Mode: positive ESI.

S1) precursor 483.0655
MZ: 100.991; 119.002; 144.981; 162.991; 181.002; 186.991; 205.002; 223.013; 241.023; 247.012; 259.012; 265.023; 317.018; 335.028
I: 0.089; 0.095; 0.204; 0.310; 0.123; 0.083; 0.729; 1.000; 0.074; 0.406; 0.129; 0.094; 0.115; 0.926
Unassigned. RT = 162 s

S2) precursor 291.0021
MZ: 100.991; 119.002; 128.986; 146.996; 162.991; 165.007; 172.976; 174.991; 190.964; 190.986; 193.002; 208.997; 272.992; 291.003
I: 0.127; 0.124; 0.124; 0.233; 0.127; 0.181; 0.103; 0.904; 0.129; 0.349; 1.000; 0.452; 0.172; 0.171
Unknown. RT = 142 s

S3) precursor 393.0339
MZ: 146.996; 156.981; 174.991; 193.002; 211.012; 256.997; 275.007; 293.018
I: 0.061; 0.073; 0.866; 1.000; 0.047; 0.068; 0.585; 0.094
No annotation. RT = 148 s

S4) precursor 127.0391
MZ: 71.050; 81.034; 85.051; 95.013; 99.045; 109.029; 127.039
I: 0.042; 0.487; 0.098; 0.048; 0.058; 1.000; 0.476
Ion formula C6H7O3+; adduct and structure open. RT = 141 s.
Fragment ions: 127.039 C6H7O3+ (precursor) | 109.029 C6H5O2+ | 99.045 C5H7O2+ | 95.013 C5H3O2+ | 81.034 C5H5O+ | 71.050 C4H7O+

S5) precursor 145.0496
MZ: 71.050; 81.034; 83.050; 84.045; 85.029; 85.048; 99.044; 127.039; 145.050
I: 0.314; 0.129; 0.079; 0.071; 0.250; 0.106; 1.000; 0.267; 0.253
Ion formula C6H9O4+; adduct and structure open. RT = 172 s.
Fragment ions: 145.050 C6H9O4+ (precursor) | 127.039 C6H7O3+ | 99.044 C5H7O2+ | 85.029 C4H5O2+ | 83.050 C5H7O+ | 81.034 C5H5O+ | 71.050 C4H7O+

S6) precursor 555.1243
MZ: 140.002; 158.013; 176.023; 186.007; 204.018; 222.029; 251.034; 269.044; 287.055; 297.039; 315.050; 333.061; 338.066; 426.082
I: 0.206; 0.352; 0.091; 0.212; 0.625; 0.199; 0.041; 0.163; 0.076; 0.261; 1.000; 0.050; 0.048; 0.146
Not annotated. RT = 177 s

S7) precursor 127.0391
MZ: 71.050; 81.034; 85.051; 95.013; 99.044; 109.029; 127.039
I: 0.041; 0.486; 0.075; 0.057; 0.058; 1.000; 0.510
Ion formula C6H7O3+; adduct and structure open. RT = 165 s.
Fragment ions: 127.039 C6H7O3+ (precursor) | 109.029 C6H5O2+ | 99.044 C5H7O2+ | 95.013 C5H3O2+ | 81.034 C5H5O+ | 71.050 C4H7O+

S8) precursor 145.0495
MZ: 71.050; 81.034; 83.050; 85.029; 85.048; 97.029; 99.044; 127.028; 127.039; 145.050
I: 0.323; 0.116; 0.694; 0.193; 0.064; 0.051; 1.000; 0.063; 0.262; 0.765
Ion formula C6H9O4+; adduct and structure open. RT = 148 s.
Fragment ions: 145.050 C6H9O4+ (precursor) | 127.039 C6H7O3+ | 99.044 C5H7O2+ | 97.029 C5H5O2+ | 85.029 C4H5O2+ | 83.050 C5H7O+ | 81.034 C5H5O+ | 71.050 C4H7O+

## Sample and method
Organism listed for the study: Streptomyces
MS platform: Q Exactive
Extract: methanol
Genotype: wild type
Title: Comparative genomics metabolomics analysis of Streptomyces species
